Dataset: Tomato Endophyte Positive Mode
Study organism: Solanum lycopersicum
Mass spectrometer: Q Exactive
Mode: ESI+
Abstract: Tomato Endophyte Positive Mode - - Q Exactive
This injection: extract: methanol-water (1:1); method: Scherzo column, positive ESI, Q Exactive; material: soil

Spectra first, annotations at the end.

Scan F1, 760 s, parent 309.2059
[79.055 418] "C6H7+"
[81.070 1625] "C6H9+"
[93.070 535] "C7H9+"
[95.086 664] "C7H11+"
[97.065 660] "C6H9O+"
[107.086 466] "C8H11+"
[109.065 810] "C7H9O+"
[111.044 1124] "C6H7O2+"
[121.101 514] "C9H13+"
[133.101 529] "C10H13+"
[135.117 482] "C10H15+"
[137.060 9999] "C8H9O2+"
[147.117 635] "C11H15+"
[149.097 417] "C10H13O+"
[161.096 525] "C11H13O+"
[175.112 461] "C12H15O+"
[203.180 666] "C15H23+"
[231.175 1011] "C16H23O+"
[249.185 1011] "C16H25O2+"
[263.201 608] "C17H27O2+"
[277.180 4226] "C17H25O3+"
[295.190 1417] "C17H27O4+"
Scan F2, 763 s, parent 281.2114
[79.055 2971] "C6H7+"
[81.070 9999] "C6H9+"
[83.049 1000] "C5H7O+"
[83.086 769] "C6H11+"
[91.054 1684] "C7H7+"
[93.070 2849] "C7H9+"
[95.049 586] "C6H7O+"
[95.086 2517] "C7H11+"
[97.065 477] "C6H9O+"
[97.101 663] "C7H13+"
[105.070 1222] "C8H9+"
[107.086 3188] "C8H11+"
[109.065 8764] "C7H9O+"
[109.101 1318] "C8H13+"
[111.081 701] "C7H11O+"
[119.086 2658] "C9H11+"
[121.101 1579] "C9H13+"
[123.081 1307] "C8H11O+"
[125.060 771] "C7H9O2+"
[125.096 1089] "C8H13O+"
[133.101 2108] "C10H13+"
[135.081 676] "C9H11O+"
[135.117 523] "C10H15+"
[137.096 556] "C9H13O+"
[147.081 498] "C10H11O+"
[147.117 749] "C11H15+"
[153.092 493] "C9H13O2+"
[157.102 682]
[161.133 553] "C12H17+"
[175.148 713] "C13H19+"
[179.143 2326] "C12H19O+"
[189.164 1560] "C14H21+"
[199.148 1114] "C15H19+"
[207.174 487] "C14H23O+"
[217.160 854]
[235.170 8339] "C15H23O2+"
Scan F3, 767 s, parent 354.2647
[79.055 2795] "C6H7+"
[81.070 6176] "C6H9+"
[83.049 5576] "C5H7O+"
[83.086 1161] "C6H11+"
[91.054 2878] "C7H7+"
[93.070 3122] "C7H9+"
[95.049 1720] "C6H7O+"
[95.086 2456] "C7H11+"
[103.075 1265] "C5H11O2+"
[105.070 3945] "C8H9+"
[107.086 4841] "C8H11+"
[109.065 1328] "C7H9O+"
[109.101 5317] "C8H13+"
[119.085 1593] "C9H11+"
[121.102 1063] "C9H13+"
[123.117 1600] "C9H15+"
[125.096 1076] "C8H13O+"
[131.086 1734] "C10H11+"
[133.064 1594] "C9H9O+"
[133.101 9999] "C10H13+"
[135.081 1407] "C9H11O+"
[141.066 1439]
[145.102 1423] "C11H13+"
[149.096 1108] "C10H13O+"
[151.112 7367] "C10H15O+"
[153.067 1062]
[161.097 1053] "C11H13O+"
[169.061 3691]
[177.091 1664] "C11H13O2+"
[179.107 1112] "C11H15O2+"
[197.154 2318] "C12H21O2+"
[273.186 1587] "C18H25O2+"
[291.196 7533] "C18H27O3+"
[308.194 1518]
[319.228 2844] "C20H31O3+"
[337.179 2846]
Scan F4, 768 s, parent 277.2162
[79.055 5004] "C6H7+"
[81.070 4516] "C6H9+"
[83.086 954] "C6H11+"
[91.054 2888] "C7H7+"
[93.070 8359] "C7H9+"
[95.049 1412] "C6H7O+"
[95.086 3415] "C7H11+"
[97.065 592] "C6H9O+"
[97.101 654] "C7H13+"
[105.070 1985] "C8H9+"
[107.086 5493] "C8H11+"
[109.065 890] "C7H9O+"
[109.101 1980] "C8H13+"
[117.070 692] "C9H9+"
[119.086 1914] "C9H11+"
[121.065 728] "C8H9O+"
[121.101 4602] "C9H13+"
[123.081 641] "C8H11O+"
[123.117 612] "C9H15+"
[131.086 851] "C10H11+"
[133.101 1991] "C10H13+"
[135.117 4621] "C10H15+"
[137.060 2350] "C8H9O2+"
[145.101 1025] "C11H13+"
[147.117 1930] "C11H15+"
[149.133 2447] "C11H17+"
[159.118 583] "C12H15+"
[161.133 1172] "C12H17+"
[163.149 906] "C12H19+"
[171.117 736]
[175.148 633] "C13H19+"
[185.133 666]
[235.170 667] "C15H23O2+"
[241.195 583] "C18H25+"
[259.206 1377] "C18H27O+"
[277.217 9999] "C18H29O2+ precursor"
Scan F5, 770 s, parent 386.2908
[71.050 2810] "C4H7O+"
[79.055 1263] "C6H7+"
[81.070 1793] "C6H9+"
[83.050 589] "C5H7O+"
[83.086 740] "C6H11+"
[91.054 3776] "C7H7+"
[93.070 3393] "C7H9+"
[95.049 959] "C6H7O+"
[95.086 4299] "C7H11+"
[97.065 529] "C6H9O+"
[105.070 1609] "C8H9+"
[107.086 1335] "C8H11+"
[109.065 641] "C7H9O+"
[109.101 6884] "C8H13+"
[111.081 1352] "C7H11O+"
[119.086 4099] "C9H11+"
[121.101 608] "C9H13+"
[131.086 646] "C10H11+"
[133.101 7568] "C10H13+"
[137.096 9999] "C9H13O+"
[143.086 766] "C11H11+"
[151.112 3257] "C10H15O+"
[155.107 1257] "C9H15O2+"
[161.097 3139] "C11H13O+"
[169.123 1020] "C10H17O2+"
[173.118 1728] "C9H17O3+"
[175.112 549] "C12H15O+"
[179.107 4665] "C11H15O2+"
[183.138 2325] "C11H19O2+"
[201.149 764] "C11H21O3+"
[211.134 781] "C12H19O3+"
[215.165 3296] "C12H23O3+"
[273.185 1225] "C18H25O2+"
[291.196 1638] "C18H27O3+"
[319.226 551] "C20H31O3+"
[337.239 535] "C20H33O4+"
Scan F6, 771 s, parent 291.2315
[79.055 6378] "C6H7+"
[81.070 5017] "C6H9+"
[83.086 1110] "C6H11+"
[91.054 2798] "C7H7+"
[93.070 9999] "C7H9+"
[95.049 833] "C6H7O+"
[95.086 3720] "C7H11+"
[97.101 952] "C7H13+"
[105.070 2373] "C8H9+"
[107.086 6706] "C8H11+"
[109.065 811] "C7H9O+"
[109.101 1696] "C8H13+"
[117.070 673] "C9H9+"
[119.086 2037] "C9H11+"
[121.101 5718] "C9H13+"
[131.086 1216] "C10H11+"
[133.101 1855] "C10H13+"
[135.081 686] "C9H11O+"
[135.117 7076] "C10H15+"
[143.086 594] "C11H11+"
[145.101 1169] "C11H13+"
[147.080 623] "C10H11O+"
[147.117 1568] "C11H15+"
[149.097 895] "C10H13O+"
[149.133 4776] "C11H17+"
[159.117 785] "C12H15+"
[161.133 1129] "C12H17+"
[163.112 537] "C11H15O+"
[163.148 1441] "C12H19+"
[171.117 654]
[175.149 761] "C13H19+"
[185.133 541]
[241.196 705] "C18H25+"
[259.206 1172] "C18H27O+"
[273.185 1050]
[291.232 8114] "C19H31O2+ precursor"
Scan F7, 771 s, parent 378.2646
[79.055 1660] "C6H7+"
[81.070 2629] "C6H9+"
[83.086 839] "C6H11+"
[91.054 1133] "C7H7+"
[93.070 1557] "C7H9+"
[95.086 844] "C7H11+"
[97.101 2168] "C7H13+"
[105.070 932] "C8H9+"
[107.049 621] "C7H7O+"
[107.086 1584] "C8H11+"
[109.065 1191] "C7H9O+"
[109.101 566] "C8H13+"
[112.076 604] "C6H10NO+"
[117.070 561] "C9H9+"
[119.086 1555] "C9H11+"
[121.101 1056] "C9H13+"
[125.096 2080] "C8H13O+"
[131.086 754] "C10H11+"
[135.081 1284] "C9H11O+"
[138.128 1981] "C9H16N+"
[145.101 1265] "C11H13+"
[147.081 1008] "C10H11O+"
[152.107 809] "C9H14NO+"
[180.139 793] "C11H18NO+"
[208.134 1484] "C12H18NO2+"
[251.164 1323] "C15H23O3+"
[254.175 652] "C14H24NO3+"
[272.201 716] "C18H26NO+"
[273.185 1963] "C18H25O2+"
[290.212 1504] "C18H28NO2+"
[291.195 550] "C18H27O3+"
[318.243 1933] "C20H32NO2+"
[319.227 4697] "C20H31O3+"
[332.223 1421] "C20H30NO3+"
[336.254 1831] "C20H34NO3+"
[378.265 9999] "C22H36NO4+ precursor"
Scan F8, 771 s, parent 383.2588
[79.055 2112] "C6H7+"
[81.070 4072] "C6H9+"
[91.054 3108] "C7H7+"
[93.070 7953] "C7H9+"
[95.049 2414] "C6H7O+"
[95.086 3794] "C7H11+"
[97.065 1205] "C6H9O+"
[105.070 6620] "C8H9+"
[107.086 4082] "C8H11+"
[109.065 2722] "C7H9O+"
[109.101 9999] "C8H13+"
[119.086 5185] "C9H11+"
[121.065 1472] "C8H9O+"
[121.101 3755] "C9H13+"
[123.081 3252] "C8H11O+"
[131.086 2593] "C10H11+"
[133.101 3193] "C10H13+"
[135.081 2563] "C9H11O+"
[137.096 1564] "C9H13O+"
[142.078 1535] "C11H10+•"
[143.086 2289] "C11H11+"
[145.101 4294] "C11H13+"
[147.081 3000] "C10H11O+"
[147.117 1877] "C11H15+"
[149.097 1944] "C10H13O+"
[151.076 3942] "C9H11O2+"
[157.102 4843] "C12H13+"
[159.117 1670] "C12H15+"
[161.096 2384] "C11H13O+"
[165.091 5497] "C10H13O2+"
[175.112 1981] "C12H15O+"
[185.133 1688] "C14H17+"
[189.128 1231] "C13H17O+"
[203.143 3166] "C14H19O+"
[221.154 8910] "C14H21O2+"
[383.258 4685] "C25H35O3+ precursor"
Scan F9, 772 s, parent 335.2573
[79.055 3300] "C6H7+"
[81.070 5634] "C6H9+"
[83.086 1277] "C6H11+"
[91.054 3755] "C7H7+"
[93.070 3991] "C7H9+"
[95.049 2785] "C6H7O+"
[95.086 3855] "C7H11+"
[97.065 1482] "C6H9O+"
[105.070 4863] "C8H9+"
[107.086 3659] "C8H11+"
[109.065 1548] "C7H9O+"
[109.101 2719] "C8H13+"
[117.070 1610] "C9H9+"
[119.086 5414] "C9H11+"
[121.101 2590] "C9H13+"
[123.081 1187] "C8H11O+"
[131.086 3278] "C10H11+"
[133.101 4802] "C10H13+"
[135.081 3249] "C9H11O+"
[135.117 1252] "C10H15+"
[137.096 1327] "C9H13O+"
[145.101 2868] "C11H13+"
[147.117 2372] "C11H15+"
[149.097 1665] "C10H13O+"
[157.102 1244] "C12H13+"
[159.117 2108] "C12H15+"
[163.076 2607] "C10H11O2+"
[171.117 1345] "C13H15+"
[173.133 2140] "C13H17+"
[219.175 1317] "C15H23O+"
[257.190 1338] "C18H25O+"
[271.170 1233]
[275.201 9999] "C18H27O2+"
[289.180 3596]
[293.211 1387] "C18H29O3+"
[335.258 2568] "C21H35O3+ precursor"
Scan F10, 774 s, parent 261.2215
[79.055 2510] "C6H7+"
[81.070 3364] "C6H9+"
[83.086 650] "C6H11+"
[85.065 395] "C5H9O+"
[91.054 1376] "C7H7+"
[93.070 4079] "C7H9+"
[95.049 321] "C6H7O+"
[95.086 2693] "C7H11+"
[97.065 363] "C6H9O+"
[97.101 306] "C7H13+"
[99.081 505] "C6H11O+"
[105.070 1256] "C8H9+"
[107.086 3000] "C8H11+"
[109.101 1470] "C8H13+"
[111.081 374] "C7H11O+"
[117.070 485] "C9H9+"
[119.086 1251] "C9H11+"
[121.101 3679] "C9H13+"
[123.117 526] "C9H15+"
[131.086 1378] "C10H11+"
[133.101 1422] "C10H13+"
[135.117 3100] "C10H15+"
[145.101 1465] "C11H13+"
[147.117 1457] "C11H15+"
[149.133 3286] "C11H17+"
[159.117 1174] "C12H15+"
[161.133 1614] "C12H17+"
[163.148 3264] "C12H19+"
[173.133 1319] "C13H17+"
[175.148 618] "C13H19+"
[177.164 932] "C13H21+"
[187.149 938] "C14H19+"
[201.164 414] "C15H21+"
[215.180 255] "C16H23+"
[243.211 5039] "C18H27+"
[261.221 9999] "C18H29O+ precursor"
Scan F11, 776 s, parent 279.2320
[71.086 691]
[79.054 1717] "C6H7+"
[81.070 9999] "C6H9+"
[83.086 920] "C6H11+"
[91.054 898] "C7H7+"
[93.070 2254] "C7H9+"
[95.049 611]
[95.086 8974] "C7H11+"
[97.065 627] "C6H9O+"
[97.101 556] "C7H13+"
[99.081 702]
[105.070 801] "C8H9+"
[107.086 1720] "C8H11+"
[109.065 432] "C7H9O+"
[109.101 4384] "C8H13+"
[119.086 940] "C9H11+"
[121.101 1554] "C9H13+"
[123.081 418] "C8H11O+"
[123.117 1836] "C9H15+"
[131.086 858] "C10H11+"
[133.102 709] "C10H13+"
[135.117 1351] "C10H15+"
[137.133 1273] "C10H17+"
[145.101 664] "C11H13+"
[147.117 997] "C11H15+"
[149.096 427] "C10H13O+"
[149.133 581] "C11H17+"
[159.117 570]
[165.128 544]
[173.133 631]
[187.148 543]
[195.139 428] "C12H19O2+"
[223.169 439] "C14H23O2+"
[243.211 738] "C18H27+"
[261.222 1088] "C18H29O+"
[279.232 4528] "C18H31O2+ precursor"
Scan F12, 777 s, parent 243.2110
[71.049 157]
[79.055 695] "C6H7+"
[81.070 1760] "C6H9+"
[83.086 196] "C6H11+"
[91.054 1020] "C7H7+"
[93.070 950] "C7H9+"
[95.086 1111] "C7H11+"
[105.070 1130] "C8H9+"
[107.086 679] "C8H11+"
[109.101 1063] "C8H13+"
[117.070 458] "C9H9+"
[119.086 1095] "C9H11+"
[121.102 1417] "C9H13+"
[123.117 461] "C9H15+"
[131.086 1655] "C10H11+"
[133.101 1472] "C10H13+"
[135.117 867] "C10H15+"
[145.101 1587] "C11H13+"
[147.117 1628] "C11H15+"
[149.133 607] "C11H17+"
[151.112 205]
[159.117 1203] "C12H15+"
[161.133 2068] "C12H17+"
[163.148 96] "C12H19+"
[173.133 1800] "C13H17+"
[175.149 462] "C13H19+"
[187.148 1033] "C14H19+"
[201.164 484] "C15H21+"
[215.180 404] "C16H23+"
[243.211 9999] "C18H27+ precursor"
Scan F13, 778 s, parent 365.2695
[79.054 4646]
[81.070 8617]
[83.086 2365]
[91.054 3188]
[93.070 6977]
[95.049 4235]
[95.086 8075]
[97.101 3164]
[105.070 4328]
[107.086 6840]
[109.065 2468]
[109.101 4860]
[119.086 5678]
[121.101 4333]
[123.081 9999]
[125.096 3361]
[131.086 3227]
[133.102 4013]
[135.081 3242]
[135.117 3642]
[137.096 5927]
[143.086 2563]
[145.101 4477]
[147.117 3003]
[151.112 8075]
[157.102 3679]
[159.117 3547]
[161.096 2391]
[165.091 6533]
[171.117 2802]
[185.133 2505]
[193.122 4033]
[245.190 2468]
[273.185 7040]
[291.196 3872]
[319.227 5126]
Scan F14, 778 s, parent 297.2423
[71.086 1924] "C5H11+"
[79.055 3757] "C6H7+"
[81.070 9999] "C6H9+"
[83.086 3391] "C6H11+"
[85.065 1274] "C5H9O+"
[91.055 1645] "C7H7+"
[93.070 4790] "C7H9+"
[95.086 8310] "C7H11+"
[97.065 1975] "C6H9O+"
[97.101 5234] "C7H13+"
[99.081 2469] "C6H11O+"
[105.070 1935] "C8H9+"
[107.086 5356] "C8H11+"
[109.065 964] "C7H9O+"
[109.101 5947] "C8H13+"
[111.080 991] "C7H11O+"
[119.086 1918] "C9H11+"
[121.101 3535] "C9H13+"
[123.117 2267] "C9H15+"
[125.096 4514] "C8H13O+"
[131.086 1545] "C10H11+"
[133.101 1510] "C10H13+"
[135.117 3713] "C10H15+"
[137.133 1463] "C10H17+"
[145.101 1930] "C11H13+"
[147.117 2308] "C11H15+"
[149.133 1394] "C11H17+"
[153.128 1649] "C10H17O+"
[159.117 1618] "C12H15+"
[161.133 1106] "C12H17+"
[173.133 1373]
[187.148 2680]
[189.113 1723]
[243.211 1919] "C18H27+"
[261.222 3840] "C18H29O+"
[279.232 8764] "C18H31O2+"
Scan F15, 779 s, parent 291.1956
[79.055 4389] "C6H7+"
[81.070 4487] "C6H9+"
[83.086 1052] "C6H11+"
[91.054 2472] "C7H7+"
[93.070 6230] "C7H9+"
[95.049 1041] "C6H7O+"
[95.086 3217] "C7H11+"
[97.101 636] "C7H13+"
[105.070 2209] "C8H9+"
[107.086 4260] "C8H11+"
[109.065 830] "C7H9O+"
[109.101 1604] "C8H13+"
[117.070 884] "C9H9+"
[119.086 2372] "C9H11+"
[121.065 840] "C8H9O+"
[121.101 3569] "C9H13+"
[123.081 720] "C8H11O+"
[131.086 1261] "C10H11+"
[133.065 587] "C9H9O+"
[133.101 2037] "C10H13+"
[135.081 923] "C9H11O+"
[135.117 3637] "C10H15+"
[145.102 1396] "C11H13+"
[147.081 1074] "C10H11O+"
[147.117 1244] "C11H15+"
[149.097 965] "C10H13O+"
[149.133 2273] "C11H17+"
[159.117 636] "C12H15+"
[161.097 925] "C11H13O+"
[161.133 879] "C12H17+"
[163.148 697] "C12H19+"
[171.117 805] "C13H15+"
[245.191 1005]
[263.201 737]
[273.185 2719] "C18H25O2+"
[291.196 9999] "C18H27O3+ precursor"
Scan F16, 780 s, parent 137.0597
[79.055 3166] "C6H7+"
[81.070 9999] "C6H9+"
[91.054 400] "C7H7+"
[95.086 1167]
[109.065 2593] "C7H9O+"
[137.060 3452] "C8H9O2+ precursor"
Scan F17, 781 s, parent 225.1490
[71.050 439] "C4H7O+"
[79.055 1489] "C6H7+"
[81.070 4931] "C6H9+"
[83.049 1842] "C5H7O+"
[91.054 4641] "C7H7+"
[93.070 2284] "C7H9+"
[95.049 653] "C6H7O+"
[95.086 651] "C7H11+"
[97.065 409] "C6H9O+"
[105.070 5136] "C8H9+"
[107.086 3679] "C8H11+"
[109.065 884] "C7H9O+"
[109.101 6479] "C8H13+"
[119.086 1135] "C9H11+"
[123.117 1941] "C9H15+"
[133.101 9999] "C10H13+"
[151.112 4201] "C10H15O+"
[161.096 973] "C11H13O+"
[179.107 1748] "C11H15O2+"
Scan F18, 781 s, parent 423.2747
[79.055 5966] "C6H7+"
[81.034 2754] "C5H5O+"
[81.070 9999] "C6H9+"
[83.086 1504] "C6H11+"
[91.054 5131] "C7H7+"
[93.070 8964] "C7H9+"
[95.049 1593] "C6H7O+"
[95.086 8153] "C7H11+"
[97.029 3266] "C5H5O2+"
[105.070 5146] "C8H9+"
[107.086 6176] "C8H11+"
[109.101 4648] "C8H13+"
[117.070 2632] "C9H9+"
[119.086 5405] "C9H11+"
[121.101 5683] "C9H13+"
[123.081 2219] "C8H11O+"
[123.117 1539] "C9H15+"
[131.086 4426] "C10H11+"
[133.101 4387] "C10H13+"
[135.117 3420] "C10H15+"
[143.086 1648] "C11H11+"
[145.101 3693] "C11H13+"
[147.117 3711] "C11H15+"
[149.133 2463] "C11H17+"
[157.102 1888] "C12H13+"
[159.117 3928] "C12H15+"
[161.133 2303] "C12H17+"
[173.133 2595] "C13H17+"
[179.143 2995] "C12H19O+"
[259.206 1883] "C18H27O+"
[261.221 3100] "C18H29O+"
[303.232 1684] "C20H31O2+"
[331.264 1859] "C22H35O2+"
[369.244 2727] "C24H33O3+"
[387.253 2058] "C24H35O4+"
[405.263 2450] "C24H37O5+"

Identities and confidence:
F1 (309.2059): Ion formula C18H29O4+; adduct and structure open.
F2 (281.2114): Ion C17H29O3+, likely [M+H]+ of C17H28O3; structure open. Estimated probability 0.89.
F3 (354.2647): Ion C20H36NO4+, likely [M+NH4]+ of C20H32O4; structure open.
F4 (277.2162): Ion formula C18H29O2+; adduct and structure open.
F5 (386.2908): Ion formula C21H40NO5+; adduct and structure open. Class: Fatty Acyls.
F6 (291.2315): Ion formula C19H31O2+; adduct and structure open.
F7 (378.2646): Ion formula C22H36NO4+; adduct and structure open.
F8 (383.2588): Ion formula C25H35O3+; adduct and structure open. Estimated probability 1.00.
F9 (335.2573): Ion formula C21H35O3+; adduct and structure open.
F10 (261.2215): Ion formula C18H29O+; adduct and structure open. May be an in-source fragment of F14.
F11 (279.2320): [M+H]+ of FA 18:3, C18H30O2; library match, given at the level the spectrum supports. Co-elutes with F14, which gives this ion as a fragment: possibly formed in the source.
F12 (243.2110): Ion formula C18H27+; adduct and structure open. Estimated probability 1.00.
F13 (365.2695): No annotation.
F14 (297.2423): Ion formula C18H33O3+; adduct and structure open. Estimated probability 1.00.
F15 (291.1956): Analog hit: FA 18:3;O | [M+H-H2O]+ | delta +13.9793 | +O -H2. That gives C18H27O3+. Suggests CH2 oxidized to a carbonyl. The link is tentative. Co-elutes with F13, which gives this ion as a fragment: possibly formed in the source.
F16 (137.0597): Ion formula C8H9O2+; adduct and structure open. Estimated probability 1.00.
F17 (225.1490): Ion C13H21O3+, likely [M+H]+ of C13H20O3; structure open.
F18 (423.2747): Ion formula C24H39O6+; adduct and structure open. Estimated probability 0.99.
